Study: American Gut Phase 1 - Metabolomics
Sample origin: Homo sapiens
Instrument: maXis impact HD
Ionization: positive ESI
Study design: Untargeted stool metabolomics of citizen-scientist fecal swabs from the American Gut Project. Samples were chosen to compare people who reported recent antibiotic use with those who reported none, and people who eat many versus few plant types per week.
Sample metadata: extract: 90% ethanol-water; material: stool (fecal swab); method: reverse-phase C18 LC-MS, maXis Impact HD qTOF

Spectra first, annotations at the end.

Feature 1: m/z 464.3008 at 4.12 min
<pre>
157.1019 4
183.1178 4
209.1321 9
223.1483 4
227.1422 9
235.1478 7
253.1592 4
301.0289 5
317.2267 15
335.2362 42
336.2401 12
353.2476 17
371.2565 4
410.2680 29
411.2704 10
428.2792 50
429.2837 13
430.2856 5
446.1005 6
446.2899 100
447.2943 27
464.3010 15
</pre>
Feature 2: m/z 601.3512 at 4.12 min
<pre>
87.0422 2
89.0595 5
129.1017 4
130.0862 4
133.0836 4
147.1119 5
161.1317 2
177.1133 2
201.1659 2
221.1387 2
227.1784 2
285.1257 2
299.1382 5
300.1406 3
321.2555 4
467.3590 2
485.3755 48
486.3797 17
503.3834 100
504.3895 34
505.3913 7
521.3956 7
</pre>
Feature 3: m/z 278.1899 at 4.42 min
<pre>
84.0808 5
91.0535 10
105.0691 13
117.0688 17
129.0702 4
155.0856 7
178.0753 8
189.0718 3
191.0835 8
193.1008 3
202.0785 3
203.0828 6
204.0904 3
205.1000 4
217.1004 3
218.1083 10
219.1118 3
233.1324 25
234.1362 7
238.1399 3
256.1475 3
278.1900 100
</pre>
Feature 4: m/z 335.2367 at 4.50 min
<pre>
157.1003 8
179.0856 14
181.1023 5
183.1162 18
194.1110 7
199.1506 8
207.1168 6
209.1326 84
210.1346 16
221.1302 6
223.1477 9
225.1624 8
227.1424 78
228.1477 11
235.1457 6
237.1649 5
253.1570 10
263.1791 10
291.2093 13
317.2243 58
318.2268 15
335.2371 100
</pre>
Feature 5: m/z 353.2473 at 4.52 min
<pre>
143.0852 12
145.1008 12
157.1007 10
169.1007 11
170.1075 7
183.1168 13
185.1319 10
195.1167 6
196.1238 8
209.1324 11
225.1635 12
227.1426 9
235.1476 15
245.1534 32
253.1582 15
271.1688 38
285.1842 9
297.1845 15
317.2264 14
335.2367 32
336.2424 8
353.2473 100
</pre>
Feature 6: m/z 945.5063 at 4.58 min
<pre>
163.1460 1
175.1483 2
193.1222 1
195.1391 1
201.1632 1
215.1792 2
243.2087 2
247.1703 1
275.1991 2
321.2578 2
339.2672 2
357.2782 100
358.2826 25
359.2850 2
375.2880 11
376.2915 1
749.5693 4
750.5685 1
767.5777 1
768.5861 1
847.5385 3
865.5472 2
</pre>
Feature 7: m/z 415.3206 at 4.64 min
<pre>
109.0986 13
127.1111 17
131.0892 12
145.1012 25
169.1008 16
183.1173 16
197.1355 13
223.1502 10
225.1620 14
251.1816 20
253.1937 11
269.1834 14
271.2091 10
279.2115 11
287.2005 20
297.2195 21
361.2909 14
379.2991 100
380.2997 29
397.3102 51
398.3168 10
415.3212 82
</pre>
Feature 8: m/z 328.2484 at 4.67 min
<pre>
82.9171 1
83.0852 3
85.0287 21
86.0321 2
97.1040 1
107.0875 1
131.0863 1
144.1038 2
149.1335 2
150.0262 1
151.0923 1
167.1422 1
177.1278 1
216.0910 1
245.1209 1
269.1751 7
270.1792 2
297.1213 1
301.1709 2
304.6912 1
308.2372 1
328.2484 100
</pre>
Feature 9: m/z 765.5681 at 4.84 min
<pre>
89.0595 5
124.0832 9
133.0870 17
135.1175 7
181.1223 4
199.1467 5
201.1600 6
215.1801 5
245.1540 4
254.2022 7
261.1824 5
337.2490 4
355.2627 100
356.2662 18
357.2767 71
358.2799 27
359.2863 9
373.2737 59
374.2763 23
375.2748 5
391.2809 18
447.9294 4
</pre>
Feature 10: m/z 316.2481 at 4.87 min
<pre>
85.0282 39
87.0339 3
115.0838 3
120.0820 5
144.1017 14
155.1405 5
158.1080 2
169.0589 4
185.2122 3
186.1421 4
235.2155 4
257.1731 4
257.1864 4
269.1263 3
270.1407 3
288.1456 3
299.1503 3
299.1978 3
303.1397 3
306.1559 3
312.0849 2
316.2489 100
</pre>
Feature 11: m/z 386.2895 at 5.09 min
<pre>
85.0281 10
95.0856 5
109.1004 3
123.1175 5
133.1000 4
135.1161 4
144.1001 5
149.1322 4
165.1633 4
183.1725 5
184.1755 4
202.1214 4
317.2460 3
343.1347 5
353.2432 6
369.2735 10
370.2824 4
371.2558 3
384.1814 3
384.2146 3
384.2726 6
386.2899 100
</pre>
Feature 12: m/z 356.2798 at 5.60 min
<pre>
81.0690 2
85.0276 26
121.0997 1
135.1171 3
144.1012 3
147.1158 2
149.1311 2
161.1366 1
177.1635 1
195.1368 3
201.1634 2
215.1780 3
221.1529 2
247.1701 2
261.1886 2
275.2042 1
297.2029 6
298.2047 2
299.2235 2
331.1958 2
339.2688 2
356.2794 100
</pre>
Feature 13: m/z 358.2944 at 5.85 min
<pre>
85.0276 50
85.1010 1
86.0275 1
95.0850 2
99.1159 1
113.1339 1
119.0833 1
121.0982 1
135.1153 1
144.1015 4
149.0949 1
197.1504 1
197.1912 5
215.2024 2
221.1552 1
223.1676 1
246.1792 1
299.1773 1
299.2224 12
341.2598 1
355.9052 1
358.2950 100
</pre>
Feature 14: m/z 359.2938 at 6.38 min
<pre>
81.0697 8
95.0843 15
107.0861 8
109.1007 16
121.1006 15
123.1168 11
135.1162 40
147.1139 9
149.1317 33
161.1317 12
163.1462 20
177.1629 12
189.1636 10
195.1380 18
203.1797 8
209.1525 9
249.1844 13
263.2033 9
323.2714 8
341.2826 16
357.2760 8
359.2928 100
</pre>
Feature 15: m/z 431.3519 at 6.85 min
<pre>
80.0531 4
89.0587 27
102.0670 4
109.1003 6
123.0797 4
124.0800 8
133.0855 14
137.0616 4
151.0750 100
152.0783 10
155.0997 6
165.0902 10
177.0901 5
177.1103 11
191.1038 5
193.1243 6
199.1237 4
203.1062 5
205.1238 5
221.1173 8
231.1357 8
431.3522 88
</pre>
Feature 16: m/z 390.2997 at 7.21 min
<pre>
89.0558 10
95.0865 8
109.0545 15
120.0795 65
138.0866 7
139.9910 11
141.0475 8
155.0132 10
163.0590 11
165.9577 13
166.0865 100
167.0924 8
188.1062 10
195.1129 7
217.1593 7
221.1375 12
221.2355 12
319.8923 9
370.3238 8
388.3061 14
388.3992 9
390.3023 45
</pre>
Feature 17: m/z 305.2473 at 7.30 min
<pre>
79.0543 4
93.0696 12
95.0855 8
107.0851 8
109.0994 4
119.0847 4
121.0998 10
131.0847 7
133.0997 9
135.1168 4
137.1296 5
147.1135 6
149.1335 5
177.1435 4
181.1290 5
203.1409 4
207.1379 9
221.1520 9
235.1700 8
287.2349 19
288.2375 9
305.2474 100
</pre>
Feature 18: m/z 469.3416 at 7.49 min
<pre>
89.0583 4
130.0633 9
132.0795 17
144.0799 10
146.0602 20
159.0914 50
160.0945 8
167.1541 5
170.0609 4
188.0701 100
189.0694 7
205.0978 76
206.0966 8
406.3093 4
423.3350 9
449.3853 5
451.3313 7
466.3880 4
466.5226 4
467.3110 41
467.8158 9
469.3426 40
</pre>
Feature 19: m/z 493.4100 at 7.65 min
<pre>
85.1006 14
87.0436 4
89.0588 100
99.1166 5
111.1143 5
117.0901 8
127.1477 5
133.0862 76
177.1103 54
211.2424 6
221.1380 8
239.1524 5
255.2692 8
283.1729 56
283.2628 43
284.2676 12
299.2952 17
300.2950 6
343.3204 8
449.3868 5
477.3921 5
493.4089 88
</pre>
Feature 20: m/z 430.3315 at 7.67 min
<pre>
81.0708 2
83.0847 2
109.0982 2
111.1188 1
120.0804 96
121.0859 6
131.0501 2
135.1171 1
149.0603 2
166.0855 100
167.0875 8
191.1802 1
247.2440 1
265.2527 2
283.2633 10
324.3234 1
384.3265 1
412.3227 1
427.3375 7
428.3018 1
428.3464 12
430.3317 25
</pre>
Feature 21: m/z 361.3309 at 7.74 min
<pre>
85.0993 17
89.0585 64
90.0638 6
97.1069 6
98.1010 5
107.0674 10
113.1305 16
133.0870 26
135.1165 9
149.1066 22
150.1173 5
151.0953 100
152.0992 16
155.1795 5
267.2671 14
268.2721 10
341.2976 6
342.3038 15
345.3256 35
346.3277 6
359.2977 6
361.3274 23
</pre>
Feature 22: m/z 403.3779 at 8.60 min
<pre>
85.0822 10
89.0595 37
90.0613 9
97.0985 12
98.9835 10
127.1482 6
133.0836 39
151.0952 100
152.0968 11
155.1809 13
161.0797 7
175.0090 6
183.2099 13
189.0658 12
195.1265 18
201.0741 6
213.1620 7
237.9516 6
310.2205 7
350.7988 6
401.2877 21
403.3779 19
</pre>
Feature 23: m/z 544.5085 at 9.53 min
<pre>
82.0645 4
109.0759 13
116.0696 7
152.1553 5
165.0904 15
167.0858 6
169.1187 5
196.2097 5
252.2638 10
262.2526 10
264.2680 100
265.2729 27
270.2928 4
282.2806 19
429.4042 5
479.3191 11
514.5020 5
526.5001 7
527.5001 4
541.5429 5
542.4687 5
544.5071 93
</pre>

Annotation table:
1 (464.3008): Likely formula C26H41NO6 ([M+H]+, ion C26H42NO6+). Likely class: Steroids and steroid derivatives.
Structure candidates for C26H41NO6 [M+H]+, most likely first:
- 7-oxo-glycodeoxycholate, CC(CCC(=O)NCC(=O)O)C1CCC2C3C(=O)CC4CC(O)CCC4(C)C3CC(O)C12C, p=0.44
- something else, p=0.56
2 (601.3512): Likely formula C30H52N2O8S ([M+H]+, ion C30H53N2O8S+). Likely class: Steroids and steroid derivatives. Confidence 0.97.
3 (278.1899): Composition C20H24N+; not identified further. Likely class: Dibenzocycloheptenes.
4 (335.2367): Composition C24H31O+; not identified further.
5 (353.2473): Composition C24H33O2+; not identified further. Likely class: Steroids and steroid derivatives. May be an in-source fragment. Confidence 1.00.
6 (945.5063): Composition C48H81O14S2+; not identified further. Likely class: Steroids and steroid derivatives. Confidence 0.99.
Structure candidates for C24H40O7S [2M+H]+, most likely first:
- Ursodeoxycholic acid 3-sulfate, CC(CCC(=O)O)C1CCC2C3C(O)CC4CC(OS(=O)(=O)O)CCC4(C)C3CCC12C, p=0.13
- CC(CCC(=O)O)C1CCC2C3CCC4CC(OS(=O)(=O)O)CCC4(C)C3CC(O)C12C, p=0.12
- deoxycholic acid 12-sulfate, CC(CCC(=O)O)C1CCC2C3CCC4CC(O)CCC4(C)C3CC(OS(=O)(=O)O)C12C, p=0.06
- Chenodeoxycholic acid sulfate, CC(CCC(=O)O)C1CCC2C3C(OS(=O)(=O)O)CC4CC(O)CCC4(C)C3CCC12C, p=0.04
- something else, p=0.65
7 (415.3206): Composition C27H43O3+; not identified further. Likely class: Steroids and steroid derivatives.
Structure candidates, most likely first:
- Calcitetrol, C=C1C(=CC=C2CCCC3(C)C2CCC3C(C)CCC(O)C(C)(C)O)CC(O)CC1O as [M+H-H2O]+, p=0.07
- delta7-Dafachronic acid, CC(CCCC(C)C1CCC2C3=CCC4CC(=O)CCC4(C)C3CCC21C)C(=O)O as [M+H]+, p=0.03
- something else, p=0.90
8 (328.2484): Composition C18H34NO4+; not identified further. Likely class: Fatty Acyls.
9 (765.5681): Composition C48H77O7+; not identified further. Likely class: Steroids and steroid derivatives.
Structure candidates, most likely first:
- CC(CCC(=O)O)C1CCC2C3C(O)CC4CC(OC(=O)CCC(C)C5CCC6C7C(O)CC8CC(O)CCC8(C)C7CC(O)C56C)CCC4(C)C3CCC12C as [M+H-H2O]+, p=0.14
- CC(CCC(=O)OC1CCC2(C)C(C1)CC(O)C1C2CCC2(C)C(C(C)CCC(=O)O)CCC12)C1CCC2C3C(O)CC4CC(=O)CCC4(C)C3CCC12C as [M+H]+ (in silico), p=0.08
- CC(CCC(=O)OC1CCC2(C)C(C1)CC(O)C1C2CC(O)C2(C)C(C(C)CCC(=O)O)CCC12)C1CCC2C3C(O)CC4CC(O)CCC4(C)C3CCC12C as [M+H-H2O]+, p=0.06
- something else, p=0.72
10 (316.2481): Fragments are those of a acylcarnitine. Mass fits CAR 10:0, C17H33NO4, as [M+H]+.
11 (386.2895): acylcarnitine; CAR 14:1;O; C21H39NO5; [M+H]+. The places of the oxygens and of any double bond are not determined.
12 (356.2798): CAR 13:1, C20H37NO4, [M+H]+; acylcarnitine by its class-specific fragments. The chain is known only by its carbons and double bonds.
13 (358.2944): Fragments are those of a acylcarnitine. Mass fits CAR 13:0, C20H39NO4, as [M+H]+.
14 (359.2938): Composition C24H39O2+; not identified further. Likely class: Steroids and steroid derivatives. Confidence 1.00.
15 (431.3519): Composition C28H47O3+; not identified further.
16 (390.2997): Likely formula C24H39NO3 ([M+H]+, ion C24H40NO3+). Likely class: Carboxylic acids and derivatives.
17 (305.2473): Composition C20H33O2+; not identified further. Confidence 1.00.
18 (469.3416): Likely formula C29H44N2O3 ([M+H]+, ion C29H45N2O3+). Likely class: Carboxylic acids and derivatives. Confidence 0.94.
19 (493.4100): Likely formula C27H56O7 ([M+H]+, ion C27H57O7+). Likely class: Organooxygen compounds.
Structure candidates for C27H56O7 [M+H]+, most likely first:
- CCCCCCCCCCCCCCCOCCOCCOCCOCCOCCOCCO, p=0.45
- something else, p=0.55
20 (430.3315): FA 18:1 amide of phenylalanine, C27H43NO3, [M+H]+ (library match). Double-bond position and branching are not determined.
21 (361.3309): Likely formula C21H44O4 ([M+H]+, ion C21H45O4+). Likely class: Organooxygen compounds.
Structure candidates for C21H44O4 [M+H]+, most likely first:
- 2-[2-(2-pentadecoxyethoxy)ethoxy]ethanol, CCCCCCCCCCCCCCCOCCOCCOCCO, p=0.43
- 2-[2-[2-(2-methyltetradecan-3-yloxy)ethoxy]ethoxy]ethanol, CCCCCCCCCCCC(OCCOCCOCCO)C(C)C, p=0.03
- something else, p=0.54
22 (403.3779): Likely formula C24H50O4 ([M+H]+, ion C24H51O4+). Likely class: Organooxygen compounds. Confidence 0.96.
Structure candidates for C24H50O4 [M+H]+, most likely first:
- 2-[2-(2-octadecoxyethoxy)ethoxy]ethanol, CCCCCCCCCCCCCCCCCCOCCOCCOCCO, p=0.43
- something else, p=0.57
23 (544.5085): Tentative composition C36H66NO2+.
